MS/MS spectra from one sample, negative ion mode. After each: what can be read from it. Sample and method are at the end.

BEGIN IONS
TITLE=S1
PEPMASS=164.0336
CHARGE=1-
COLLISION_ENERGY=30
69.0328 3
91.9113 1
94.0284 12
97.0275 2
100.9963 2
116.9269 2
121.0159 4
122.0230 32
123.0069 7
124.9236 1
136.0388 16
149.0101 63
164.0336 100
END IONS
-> Ion C8H6NO3-, likely [M-H]- of C8H7NO3; structure open. (p = 0.85). Eluted at 74 s.

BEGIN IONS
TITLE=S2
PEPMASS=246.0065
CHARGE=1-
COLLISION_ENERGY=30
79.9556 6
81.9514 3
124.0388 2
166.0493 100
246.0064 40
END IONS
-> Ion C8H8NO6S-, likely [M-H]- of C8H9NO6S; structure open. Class: Organic sulfuric acids and derivatives. (p = 1.00). Eluted at 83 s.

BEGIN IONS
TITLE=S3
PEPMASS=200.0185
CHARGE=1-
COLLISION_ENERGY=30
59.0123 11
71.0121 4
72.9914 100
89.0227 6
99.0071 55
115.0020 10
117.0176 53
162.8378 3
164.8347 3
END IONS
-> Peaks explained: 99.0071 C4H3O3-, 72.9914 C2HO3-. C7H6NO6- fits the precursor and fragments; [M-H]- of C7H7NO6. Structure not assigned. Eluted at 77 s.

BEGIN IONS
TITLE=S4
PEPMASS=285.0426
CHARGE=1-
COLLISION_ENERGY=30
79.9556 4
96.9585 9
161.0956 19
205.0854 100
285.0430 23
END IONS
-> Fragment formulas: 205.0854 C12H13O3-, 161.0956 C11H13O-, 96.9585 HO4S-. Ion C12H13O6S-, likely [M-H]- of C12H14O6S; structure open. Class: Organic sulfuric acids and derivatives. (p = 0.99). Eluted at 74 s.
Chance of each structure for C12H14O6S [M-H]-: CC(C)=CCc1cc(C(=O)O)ccc1OS(=O)(=O)O (in silico), p=20%; (1-butyl-3-oxo-2-benzofuran-1-yl) hydrogen sulfate, CCCCC1(OS(=O)(=O)O)OC(=O)c2ccccc21, p=6%; none of these, p=74%

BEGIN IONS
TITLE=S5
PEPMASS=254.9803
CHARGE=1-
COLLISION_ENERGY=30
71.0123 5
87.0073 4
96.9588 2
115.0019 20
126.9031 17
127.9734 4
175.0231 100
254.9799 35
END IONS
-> Assigned ions: 175.0231 C6H7O6-, 115.0019 C4H3O4-, 87.0073 C3H3O3-, 71.0123 C3H3O2-. Ion C6H7O9S-, likely [M-H]- of C6H8O9S; structure open. (p = 0.98). Eluted at 81 s.
Chance of each structure for C6H8O9S [M-H]-: ascorbic acid 2-sulfate, O=C1OC(C(O)CO)C(O)=C1OS(=O)(=O)O, p=23%; Ascorbic acid 3-sulfate, O=C1OC(C(O)CO)C(OS(=O)(=O)O)=C1O, p=8%; none of these, p=69%

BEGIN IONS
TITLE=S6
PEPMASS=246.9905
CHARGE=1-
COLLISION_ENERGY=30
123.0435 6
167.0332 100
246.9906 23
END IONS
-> Main product ions: 167.0332 C8H7O4-, 123.0435 C7H7O2-. Ion C8H7O7S-, likely [M-H]- of C8H8O7S; structure open. (p = 0.99). Eluted at 76 s.
Chance of each structure for C8H8O7S [M-H]-: 2-[4-hydroxy-3-(sulfooxy)phenyl]acetic acid, O=C(O)Cc1ccc(O)c(OS(=O)(=O)O)c1, p=12%; vanillic acid sulfateacid lactone, COc1cc(C(=O)O)ccc1OS(=O)(=O)O, p=7%; 4-methoxy-3-(sulfooxy)benzoic acid, COc1ccc(C(=O)O)cc1OS(=O)(=O)O, p=5%; none of these, p=76%

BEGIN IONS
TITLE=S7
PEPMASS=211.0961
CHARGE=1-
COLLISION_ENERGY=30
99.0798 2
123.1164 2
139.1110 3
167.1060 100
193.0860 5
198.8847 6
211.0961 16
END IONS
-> Assigned ions: 193.0860 C11H13O3-, 167.1060 C10H15O2-. Best ion formula, uncertain: C11H15O4-. (p = 0.63). Eluted at 72 s.
Chance of each structure for C11H16O4 [M-H]-: Methylenolactocin, C=C1C(=O)OC(CCCCC)C1C(=O)O, p=16%; 4-pentyl-3,3a,4,6a-tetrahydrofuro[2,3-c]furan-2,6-dione, CCCCCC1OC(=O)C2OC(=O)CC12, p=7%; none of these, p=77%

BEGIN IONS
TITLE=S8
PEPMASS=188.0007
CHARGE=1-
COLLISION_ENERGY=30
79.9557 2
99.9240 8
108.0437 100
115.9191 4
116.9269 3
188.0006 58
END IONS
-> Ion C6H6NO4S-, likely [M-H]- of C6H7NO4S; structure open. (p = 1.00). Eluted at 83 s.
Chance of each structure for C6H7NO4S [M-H]-: (3-aminophenyl) hydrogen sulfate, Nc1cccc(OS(=O)(=O)O)c1, p=6%; Cc1ccc(OS(=O)(=O)O)cn1 (in silico), p=4%; 4-aminophenyl hydrogen sulfate, Nc1ccc(OS(=O)(=O)O)cc1, p=4%; none of these, p=86%

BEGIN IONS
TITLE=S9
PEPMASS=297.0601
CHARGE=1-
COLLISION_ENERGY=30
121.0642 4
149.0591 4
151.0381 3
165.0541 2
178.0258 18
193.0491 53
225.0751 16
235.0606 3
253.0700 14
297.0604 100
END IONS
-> Assigned ions: 253.0700 C12H13O6-, 235.0606 C12H11O5-, 225.0751 C11H13O5-, 193.0491 C10H9O4-, 149.0591 C9H9O2-, 121.0642 C8H9O-. The ion is C13H13O8-. (p = 0.98). Eluted at 78 s.

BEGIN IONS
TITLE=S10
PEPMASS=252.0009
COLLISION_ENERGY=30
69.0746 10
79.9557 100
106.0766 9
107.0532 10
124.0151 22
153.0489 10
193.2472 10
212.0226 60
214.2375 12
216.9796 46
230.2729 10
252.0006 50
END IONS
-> No confident match or formula. Eluted at 81 s.

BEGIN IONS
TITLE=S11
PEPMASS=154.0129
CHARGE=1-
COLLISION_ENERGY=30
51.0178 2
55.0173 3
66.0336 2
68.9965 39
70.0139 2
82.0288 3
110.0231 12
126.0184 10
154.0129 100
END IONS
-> Peaks explained: 126.0184 C5H4NO3-, 110.0231 C5H4NO2-, 82.0288 C4H4NO-, 68.9965 C3HO2-, 66.0336 C4H4N-, 55.0173 C3H3O-. Best ion formula, uncertain: C6H4NO4-. (p = 0.58). Eluted at 82 s.
Chance of each structure for C6H5NO4 [M-H]-: 4-formyl-2-methyl-1,3-oxazole-5-carboxylic acid, Cc1nc(C=O)c(C(=O)O)o1, p=11%; 4-formyl-3-methyl-1,2-oxazole-5-carboxylic acid, Cc1noc(C(=O)O)c1C=O, p=4%; 5-formyl-3-methyl-1,2-oxazole-4-carboxylic acid, Cc1noc(C=O)c1C(=O)O, p=4%; none of these, p=81%

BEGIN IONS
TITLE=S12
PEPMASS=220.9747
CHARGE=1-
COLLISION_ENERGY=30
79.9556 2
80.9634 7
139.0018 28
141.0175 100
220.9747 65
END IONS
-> Fragment formulas: 141.0175 C6H5O4-, 80.9634 HO3S-. Ion C6H5O7S-, likely [M-H]- of C6H6O7S; structure open. Class: Organic sulfuric acids and derivatives. (p = 0.97). Eluted at 75 s.
Chance of each structure for C6H6O7S [M-H]-: O=S(=O)(O)Oc1cc(O)c(O)c(O)c1 (in silico), p=6%; O=S(=O)(O)Oc1ccc(O)c(O)c1O (in silico), p=6%; none of these, p=88%

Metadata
Sample origin: Homo sapiens
MS platform: Thermo Q Exactive Plus Orbitrap
Run details: method: HILIC, negative mode; time: time point 5; material: jejunum lumen supernatant; factor: Time point 5
Project: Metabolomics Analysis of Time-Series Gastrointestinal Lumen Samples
